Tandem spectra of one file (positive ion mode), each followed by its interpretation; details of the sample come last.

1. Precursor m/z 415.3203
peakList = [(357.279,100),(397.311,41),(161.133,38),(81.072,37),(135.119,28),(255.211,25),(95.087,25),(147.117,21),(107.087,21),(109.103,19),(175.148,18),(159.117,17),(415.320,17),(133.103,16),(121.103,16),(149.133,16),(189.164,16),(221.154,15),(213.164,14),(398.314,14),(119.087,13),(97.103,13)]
The ion is C27H43O3+. Confidence 1.00. tR 269 s.
Peak assignments: 415.320 C27H43O3+ (precursor); 397.311 C27H41O2+ (H2O lost); 357.279 C24H37O2+ (C3H6O lost); 255.211 C19H27+ (C8H16O3 lost); 221.154 C14H21O2+ (C13H22O lost); 213.164 C16H21+; 189.164 C14H21+; 175.148 C13H19+; 161.133 C12H17+; 159.117 C12H15+; 149.133 C11H17+; 147.117 C11H15+

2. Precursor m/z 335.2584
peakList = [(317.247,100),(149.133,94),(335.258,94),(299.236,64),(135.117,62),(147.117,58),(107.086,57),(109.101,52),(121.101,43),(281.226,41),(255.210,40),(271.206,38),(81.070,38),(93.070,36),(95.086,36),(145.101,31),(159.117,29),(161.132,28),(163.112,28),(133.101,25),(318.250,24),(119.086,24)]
C21H34O3, [M+H]+: 11-Keto-pregnanediol or an isomer (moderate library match). CC(O)C1CCC2C3CCC4CC(O)CCC4(C)C3C(=O)CC12C. tR 270 s.
Peak assignments: 335.258 C21H35O3+ (precursor); 317.247 C21H33O2+ (H2O lost); 299.236 C21H31O+ (2 H2O lost); 281.226 C21H29+ (3 H2O lost); 255.210 C19H27+ (C2H8O3 lost); 161.132 C12H17+ (C9H18O3 lost); 159.117 C12H15+ (C9H20O3 lost); 149.133 C11H17+ (C10H18O3 lost); 147.117 C11H15+ (C10H20O3 lost); 145.101 C11H13+ (C10H22O3 lost); 135.117 C10H15+; 133.101 C10H13+; 119.086 C9H11+; 109.101 C8H13+; 107.086 C8H11+; 95.086 C7H11+

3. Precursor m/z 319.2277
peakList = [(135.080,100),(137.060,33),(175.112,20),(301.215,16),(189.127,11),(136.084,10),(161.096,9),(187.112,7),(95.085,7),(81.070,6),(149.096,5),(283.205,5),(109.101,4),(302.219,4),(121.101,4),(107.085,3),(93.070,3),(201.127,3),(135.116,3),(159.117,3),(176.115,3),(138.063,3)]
The ion is C20H31O3+. Confidence 0.99. tR 273 s.
Peak assignments: 301.215 C20H29O2+ (H2O lost); 283.205 C20H27O+ (2 H2O lost); 189.127 C13H17O+ (C7H14O2 lost); 187.112 C13H15O+ (C7H16O2 lost); 175.112 C12H15O+ (C8H16O2 lost); 161.096 C11H13O+ (C9H18O2 lost); 149.096 C10H13O+ (C10H18O2 lost); 137.060 C8H9O2+ (C12H22O lost); 135.080 C9H11O+ (C11H20O2 lost); 95.085 C7H11+; 81.070 C6H9+

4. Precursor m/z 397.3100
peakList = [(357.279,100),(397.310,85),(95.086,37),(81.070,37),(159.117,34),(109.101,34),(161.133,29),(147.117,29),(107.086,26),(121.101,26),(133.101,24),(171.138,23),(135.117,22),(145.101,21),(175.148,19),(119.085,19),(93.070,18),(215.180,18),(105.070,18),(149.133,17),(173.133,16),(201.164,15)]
The ion is C27H41O2+. Confidence 1.00. tR 280 s.
Peak assignments: 397.310 C27H41O2+ (precursor); 357.279 C24H37O2+ (C3H4 lost); 215.180 C16H23+ (C11H18O2 lost); 201.164 C15H21+ (C12H20O2 lost); 175.148 C13H19+; 173.133 C13H17+; 171.138 C10H19O2+; 161.133 C12H17+; 159.117 C12H15+; 149.133 C11H17+; 147.117 C11H15+; 145.101 C11H13+; 135.117 C10H15+; 133.101 C10H13+; 119.085 C9H11+; 109.101 C8H13+; 107.086 C8H11+; 105.070 C8H9+; 95.086 C7H11+; 93.070 C7H9+; 81.070 C6H9+

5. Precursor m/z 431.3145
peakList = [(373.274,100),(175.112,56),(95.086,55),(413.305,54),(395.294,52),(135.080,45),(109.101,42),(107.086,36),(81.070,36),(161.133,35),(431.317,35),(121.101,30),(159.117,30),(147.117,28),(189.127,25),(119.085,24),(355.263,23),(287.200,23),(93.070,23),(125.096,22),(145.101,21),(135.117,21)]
The ion is C27H43O4+. Confidence 1.00. tR 282 s.
Peak assignments: 431.317 C27H43O4+ (precursor); 413.305 C27H41O3+ (H2O lost); 395.294 C27H39O2+ (2 H2O lost); 373.274 C24H37O3+ (C3H6O lost); 355.263 C24H35O2+ (C3H8O2 lost); 287.200 C19H27O2+ (C8H16O2 lost); 189.127 C13H17O+; 175.112 C12H15O+; 161.133 C12H17+; 159.117 C12H15+; 147.117 C11H15+; 145.101 C11H13+; 135.117 C10H15+; 135.080 C9H11O+; 125.096 C8H13O+; 119.085 C9H11+; 109.101 C8H13+; 107.086 C8H11+; 95.086 C7H11+; 93.070 C7H9+; 81.070 C6H9+

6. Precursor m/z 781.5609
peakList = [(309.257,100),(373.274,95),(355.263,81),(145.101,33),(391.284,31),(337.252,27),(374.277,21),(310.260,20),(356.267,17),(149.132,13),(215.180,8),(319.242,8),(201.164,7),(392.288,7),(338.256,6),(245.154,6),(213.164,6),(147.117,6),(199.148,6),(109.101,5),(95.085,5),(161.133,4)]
The ion is C48H77O8+. Confidence 1.00. tR 284 s.
Peak assignments: 391.284 C24H39O4+; 373.274 C24H37O3+; 355.263 C24H35O2+; 337.252 C24H33O+; 319.242 C24H31+; 309.257 C23H33+; 245.154 C16H21O2+; 215.180 C16H23+; 213.164 C16H21+; 201.164 C15H21+; 199.148 C15H19+; 161.133 C12H17+; 149.132 C11H17+; 147.117 C11H15+; 145.101 C11H13+; 109.101 C8H13+; 95.085 C7H11+

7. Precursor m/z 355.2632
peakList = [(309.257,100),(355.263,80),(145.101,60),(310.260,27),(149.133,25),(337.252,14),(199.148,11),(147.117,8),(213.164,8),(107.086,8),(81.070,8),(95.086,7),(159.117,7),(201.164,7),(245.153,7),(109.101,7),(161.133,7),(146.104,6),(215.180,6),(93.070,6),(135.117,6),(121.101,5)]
The ion is C24H35O2+. Class: Steroids and steroid derivatives. Confidence 1.00. tR 284 s.
Peak assignments: 355.263 C24H35O2+ (precursor); 337.252 C24H33O+ (H2O lost); 309.257 C23H33+ (CH2O2 lost); 245.153 C16H21O2+ (C8H14 lost); 215.180 C16H23+ (C8H12O2 lost); 213.164 C16H21+ (C8H14O2 lost); 201.164 C15H21+ (C9H14O2 lost); 199.148 C15H19+ (C9H16O2 lost); 161.133 C12H17+ (C12H18O2 lost); 159.117 C12H15+ (C12H20O2 lost); 149.133 C11H17+; 147.117 C11H15+; 145.101 C11H13+; 135.117 C10H15+; 109.101 C8H13+; 107.086 C8H11+; 95.086 C7H11+; 93.070 C7H9+; 81.070 C6H9+

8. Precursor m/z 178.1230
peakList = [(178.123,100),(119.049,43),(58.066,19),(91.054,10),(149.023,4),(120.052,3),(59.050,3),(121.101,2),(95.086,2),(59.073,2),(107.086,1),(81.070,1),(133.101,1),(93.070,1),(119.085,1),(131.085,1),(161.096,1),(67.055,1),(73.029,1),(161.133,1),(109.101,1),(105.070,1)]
The ion is C11H16NO+. Confidence 1.00. tR 287 s.
Structure candidates for C11H16NO [M]+, most likely first: (3-formylphenyl)methyl-trimethylazanium, C[N+](C)(C)Cc1cccc(C=O)c1, p=31%; (2-formylphenyl)methyl-trimethylazanium, C[N+](C)(C)Cc1ccccc1C=O, p=27%; trimethyl(phenacyl)azanium, C[N+](C)(C)CC(=O)c1ccccc1, p=16%; (4-formylphenyl)methyl-trimethylazanium, C[N+](C)(C)Cc1ccc(C=O)cc1, p=4%; something else, p=22%
Peak assignments: 178.123 C11H16NO+ (precursor); 119.049 C8H7O+ (C3H9N lost); 95.086 C7H11+ (C4H5NO lost); 91.054 C7H7+ (C4H9NO lost); 59.050 C3H7O+ (C8H9N lost); 58.066 C3H8N+ (C8H8O lost)

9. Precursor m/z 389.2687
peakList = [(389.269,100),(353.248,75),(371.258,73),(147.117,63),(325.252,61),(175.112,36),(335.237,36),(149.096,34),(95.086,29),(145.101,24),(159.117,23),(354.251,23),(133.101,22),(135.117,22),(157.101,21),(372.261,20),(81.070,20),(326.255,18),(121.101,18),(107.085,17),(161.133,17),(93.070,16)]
The ion is C24H37O4+. Confidence 1.00. tR 292 s.
Peak assignments: 389.269 C24H37O4+ (precursor); 371.258 C24H35O3+ (H2O lost); 353.248 C24H33O2+ (2 H2O lost); 335.237 C24H31O+ (3 H2O lost); 325.252 C23H33O+ (CH2O2 + H2O lost); 175.112 C12H15O+; 161.133 C12H17+; 159.117 C12H15+; 157.101 C12H13+; 149.096 C10H13O+; 147.117 C11H15+; 145.101 C11H13+; 135.117 C10H15+; 133.101 C10H13+; 107.085 C8H11+; 95.086 C7H11+; 93.070 C7H9+; 81.070 C6H9+

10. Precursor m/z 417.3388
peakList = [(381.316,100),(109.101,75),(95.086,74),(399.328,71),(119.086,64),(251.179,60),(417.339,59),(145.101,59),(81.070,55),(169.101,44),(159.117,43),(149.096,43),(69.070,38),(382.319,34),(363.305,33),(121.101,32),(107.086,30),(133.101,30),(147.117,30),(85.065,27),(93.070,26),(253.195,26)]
The ion is C27H45O3+. Class: Steroids and steroid derivatives. Confidence 1.00. tR 293 s.
Peak assignments: 417.339 C27H45O3+ (precursor); 381.316 C27H41O+ (2 H2O lost); 363.305 C27H39+ (3 H2O lost); 169.101 C13H13+; 159.117 C12H15+; 149.096 C10H13O+; 147.117 C11H15+; 145.101 C11H13+; 133.101 C10H13+; 119.086 C9H11+; 109.101 C8H13+; 107.086 C8H11+; 95.086 C7H11+; 93.070 C7H9+; 85.065 C5H9O+; 81.070 C6H9+; 69.070 C5H9+

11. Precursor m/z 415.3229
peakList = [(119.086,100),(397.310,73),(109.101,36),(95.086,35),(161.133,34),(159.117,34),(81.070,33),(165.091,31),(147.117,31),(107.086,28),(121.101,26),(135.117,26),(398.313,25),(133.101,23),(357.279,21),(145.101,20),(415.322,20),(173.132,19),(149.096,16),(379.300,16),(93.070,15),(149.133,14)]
The ion is C27H43O3+. Confidence 1.00. tR 295 s.
Peak assignments: 415.322 C27H43O3+ (precursor); 397.310 C27H41O2+ (H2O lost); 379.300 C27H39O+ (2 H2O lost); 357.279 C24H37O2+ (C3H6O lost); 173.132 C13H17+; 165.091 C10H13O2+; 161.133 C12H17+; 159.117 C12H15+; 149.133 C11H17+; 149.096 C10H13O+; 147.117 C11H15+; 145.101 C11H13+; 135.117 C10H15+; 133.101 C10H13+; 119.086 C9H11+; 109.101 C8H13+; 107.086 C8H11+; 95.086 C7H11+; 93.070 C7H9+; 81.070 C6H9+

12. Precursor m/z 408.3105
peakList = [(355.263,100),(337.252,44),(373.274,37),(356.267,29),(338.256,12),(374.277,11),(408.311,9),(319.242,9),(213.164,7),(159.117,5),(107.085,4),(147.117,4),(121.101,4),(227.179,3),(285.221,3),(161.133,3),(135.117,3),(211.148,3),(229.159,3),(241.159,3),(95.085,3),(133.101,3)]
The ion is C24H42NO4+. Confidence 1.00. tR 299 s.
Peak assignments: 408.311 C24H42NO4+ (precursor); 373.274 C24H37O3+ (H2O + NH3 lost); 355.263 C24H35O2+ (2 H2O + NH3 lost); 337.252 C24H33O+ (H9NO3 lost); 319.242 C24H31+ (H11NO4 lost); 213.164 C16H21+ (C8H21NO4 lost); 159.117 C12H15+; 107.085 C8H11+

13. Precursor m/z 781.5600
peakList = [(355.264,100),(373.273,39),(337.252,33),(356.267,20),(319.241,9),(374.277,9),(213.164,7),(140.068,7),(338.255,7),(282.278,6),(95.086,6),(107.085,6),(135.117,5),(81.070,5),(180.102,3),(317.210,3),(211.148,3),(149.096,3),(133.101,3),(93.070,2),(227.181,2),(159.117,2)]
The ion is C48H77O8+. Another ion of the same compound would help confirm this. Confidence 0.91. tR 300 s.
Peak assignments: 373.273 C24H37O3+; 355.264 C24H35O2+; 337.252 C24H33O+; 319.241 C24H31+; 213.164 C16H21+; 135.117 C10H15+; 107.085 C8H11+; 95.086 C7H11+; 81.070 C6H9+

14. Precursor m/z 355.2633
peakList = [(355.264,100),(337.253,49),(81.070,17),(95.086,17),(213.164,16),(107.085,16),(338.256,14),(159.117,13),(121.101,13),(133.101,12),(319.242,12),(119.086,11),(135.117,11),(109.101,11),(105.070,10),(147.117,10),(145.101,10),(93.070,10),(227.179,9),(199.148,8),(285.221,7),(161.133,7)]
The ion is C24H35O2+. Class: Steroids and steroid derivatives. Possibly formed in the source. Confidence 1.00. tR 301 s.
Peak assignments: 355.264 C24H35O2+ (precursor); 337.253 C24H33O+ (H2O lost); 319.242 C24H31+ (2 H2O lost); 285.221 C20H29O+ (C4H6O lost); 227.179 C17H23+ (C7H12O2 lost); 213.164 C16H21+ (C8H14O2 lost); 199.148 C15H19+ (C9H16O2 lost); 161.133 C12H17+ (C12H18O2 lost); 159.117 C12H15+ (C12H20O2 lost); 147.117 C11H15+; 145.101 C11H13+; 135.117 C10H15+; 133.101 C10H13+; 119.086 C9H11+; 109.101 C8H13+; 107.085 C8H11+; 105.070 C8H9+; 95.086 C7H11+; 93.070 C7H9+; 81.070 C6H9+

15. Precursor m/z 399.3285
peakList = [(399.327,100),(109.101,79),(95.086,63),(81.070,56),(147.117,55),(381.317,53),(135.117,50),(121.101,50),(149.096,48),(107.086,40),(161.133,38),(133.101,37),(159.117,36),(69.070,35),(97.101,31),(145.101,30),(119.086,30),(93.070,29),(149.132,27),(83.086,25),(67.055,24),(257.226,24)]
The ion is C27H43O2+. Confidence 1.00. tR 302 s.
Structure candidates, most likely first: 3-hydroxy-5-cholestenoic acid, CC(CCCC(C)C1CCC2C3CC=C4CC(O)CCC4(C)C3CCC12C)C(=O)O as [M+H-H2O]+, p=6%; 3beta,7beta-Dihydroxy-5beta-cholestan-26-oic acid, CC(CCCC(C)C1CCC2C3C(O)CC4CC(O)CCC4(C)C3CCC12C)C(=O)O as [M+H-2H2O]+, p=6%; something else, p=88%
Peak assignments: 399.327 C27H43O2+ (precursor); 381.317 C27H41O+ (H2O lost); 257.226 C19H29+ (C8H14O2 lost); 161.133 C12H17+; 159.117 C12H15+; 149.132 C11H17+; 149.096 C10H13O+; 147.117 C11H15+; 145.101 C11H13+; 135.117 C10H15+; 133.101 C10H13+; 119.086 C9H11+; 109.101 C8H13+; 107.086 C8H11+; 97.101 C7H13+; 95.086 C7H11+; 93.070 C7H9+; 83.086 C6H11+; 81.070 C6H9+; 69.070 C5H9+; 67.055 C5H7+

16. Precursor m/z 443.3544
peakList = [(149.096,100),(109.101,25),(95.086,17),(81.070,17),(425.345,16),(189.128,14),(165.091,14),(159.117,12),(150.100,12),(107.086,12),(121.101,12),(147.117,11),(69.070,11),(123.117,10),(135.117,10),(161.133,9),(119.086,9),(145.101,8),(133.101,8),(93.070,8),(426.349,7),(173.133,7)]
The ion is C29H47O3+. Class: Prenol lipids. Confidence 0.99. tR 303 s.
Peak assignments: 189.128 C13H17O+; 173.133 C13H17+; 165.091 C10H13O2+; 161.133 C12H17+; 159.117 C12H15+; 149.096 C10H13O+; 147.117 C11H15+; 145.101 C11H13+; 135.117 C10H15+; 133.101 C10H13+; 123.117 C9H15+; 119.086 C9H11+; 109.101 C8H13+; 107.086 C8H11+; 95.086 C7H11+; 93.070 C7H9+; 81.070 C6H9+; 69.070 C5H9+

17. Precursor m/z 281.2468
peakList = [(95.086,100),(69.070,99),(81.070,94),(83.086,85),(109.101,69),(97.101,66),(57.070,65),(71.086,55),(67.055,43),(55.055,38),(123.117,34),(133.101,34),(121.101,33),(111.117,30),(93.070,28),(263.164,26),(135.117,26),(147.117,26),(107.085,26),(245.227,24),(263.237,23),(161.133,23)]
The ion is C18H33O2+. Confidence 1.00. tR 304 s.
Peak assignments: 263.237 C18H31O+ (H2O lost); 245.227 C18H29+ (2 H2O lost); 147.117 C11H15+ (C7H18O2 lost); 135.117 C10H15+ (C8H18O2 lost); 133.101 C10H13+ (C8H20O2 lost); 123.117 C9H15+ (C9H18O2 lost); 111.117 C8H15+ (C10H18O2 lost); 109.101 C8H13+ (C10H20O2 lost); 107.085 C8H11+ (C10H22O2 lost); 97.101 C7H13+ (C11H20O2 lost); 95.086 C7H11+ (C11H22O2 lost); 93.070 C7H9+ (C11H24O2 lost); 83.086 C6H11+ (C12H22O2 lost); 81.070 C6H9+; 71.086 C5H11+; 69.070 C5H9+; 67.055 C5H7+; 57.070 C4H9+; 55.055 C4H7+

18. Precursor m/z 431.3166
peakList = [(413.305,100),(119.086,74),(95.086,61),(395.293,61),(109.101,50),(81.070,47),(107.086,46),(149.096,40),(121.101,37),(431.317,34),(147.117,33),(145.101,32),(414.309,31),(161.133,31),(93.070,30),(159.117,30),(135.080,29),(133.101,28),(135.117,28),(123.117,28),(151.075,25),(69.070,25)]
The ion is C27H43O4+. Confidence 0.99. tR 304 s.
Peak assignments: 431.317 C27H43O4+ (precursor); 413.305 C27H41O3+ (H2O lost); 395.293 C27H39O2+ (2 H2O lost); 161.133 C12H17+; 159.117 C12H15+; 151.075 C9H11O2+; 149.096 C10H13O+; 147.117 C11H15+; 145.101 C11H13+; 135.117 C10H15+; 135.080 C9H11O+; 133.101 C10H13+; 123.117 C9H15+; 119.086 C9H11+; 109.101 C8H13+; 107.086 C8H11+; 95.086 C7H11+; 93.070 C7H9+; 81.070 C6H9+; 69.070 C5H9+

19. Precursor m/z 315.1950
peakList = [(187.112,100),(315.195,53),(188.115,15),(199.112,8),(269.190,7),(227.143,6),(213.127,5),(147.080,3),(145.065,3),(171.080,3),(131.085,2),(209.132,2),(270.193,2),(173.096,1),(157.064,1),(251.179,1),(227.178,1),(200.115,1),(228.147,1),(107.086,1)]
1,4a-dimethyl-9-oxo-7-propan-2-yl-3,4,10,10a-tetrahydro-2H-phenanthrene-1-carboxylic acid, C20H26O3, [M+H]+, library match (level 2). SMILES CC(C)c1ccc2c(c1)C(=O)CC1C(C)(C(=O)O)CCCC21C. tR 306 s.
Peak assignments: 315.195 C20H27O3+ (precursor); 269.190 C19H25O+ (CH2O2 lost); 251.179 C19H23+ (CH2O2 + H2O lost); 227.143 C16H19O+ (C4H8O2 lost); 213.127 C15H17O+ (C5H10O2 lost); 209.132 C16H17+ (C4H10O3 lost); 199.112 C14H15O+ (C6H12O2 lost); 187.112 C13H15O+ (C7H12O2 lost); 173.096 C12H13O+ (C8H14O2 lost); 171.080 C12H11O+ (C8H16O2 lost); 157.064 C11H9O+ (C9H18O2 lost); 147.080 C10H11O+ (C10H16O2 lost); 145.065 C10H9O+ (C10H18O2 lost); 131.085 C10H11+ (C10H16O3 lost); 107.086 C8H11+

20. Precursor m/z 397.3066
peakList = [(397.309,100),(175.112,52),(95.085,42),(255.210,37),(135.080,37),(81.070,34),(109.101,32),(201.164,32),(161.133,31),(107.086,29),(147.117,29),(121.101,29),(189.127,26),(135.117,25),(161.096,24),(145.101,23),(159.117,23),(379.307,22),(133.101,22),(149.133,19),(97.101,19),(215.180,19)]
The ion is C27H41O2+. Confidence 1.00. tR 309 s.
Structure candidates for C27H42O3 [M+H-H2O]+, most likely first: CC(CCCC(C)C1CCC2C3=CC=C4CC(O)CCC4(C)C3CCC21C)C(=O)O, p=28%; something else, p=72%
Peak assignments: 397.309 C27H41O2+ (precursor); 255.210 C19H27+ (C8H14O2 lost); 215.180 C16H23+ (C11H18O2 lost); 201.164 C15H21+ (C12H20O2 lost); 189.127 C13H17O+; 175.112 C12H15O+; 161.133 C12H17+; 161.096 C11H13O+; 159.117 C12H15+; 149.133 C11H17+; 147.117 C11H15+; 145.101 C11H13+; 135.117 C10H15+; 135.080 C9H11O+; 133.101 C10H13+; 109.101 C8H13+; 107.086 C8H11+; 97.101 C7H13+; 95.085 C7H11+; 81.070 C6H9+

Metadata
Species: Rattus norvegicus
Mass spectrometer: Q Exactive
Study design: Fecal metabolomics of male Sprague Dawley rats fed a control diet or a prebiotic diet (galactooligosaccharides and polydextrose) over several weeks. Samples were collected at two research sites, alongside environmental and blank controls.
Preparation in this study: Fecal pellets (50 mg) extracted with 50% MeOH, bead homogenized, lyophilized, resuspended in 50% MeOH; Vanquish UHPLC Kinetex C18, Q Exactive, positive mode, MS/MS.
This injection: material: feces
Title: ONR RatStudy
Keywords: Sleep Deprivation
Accession: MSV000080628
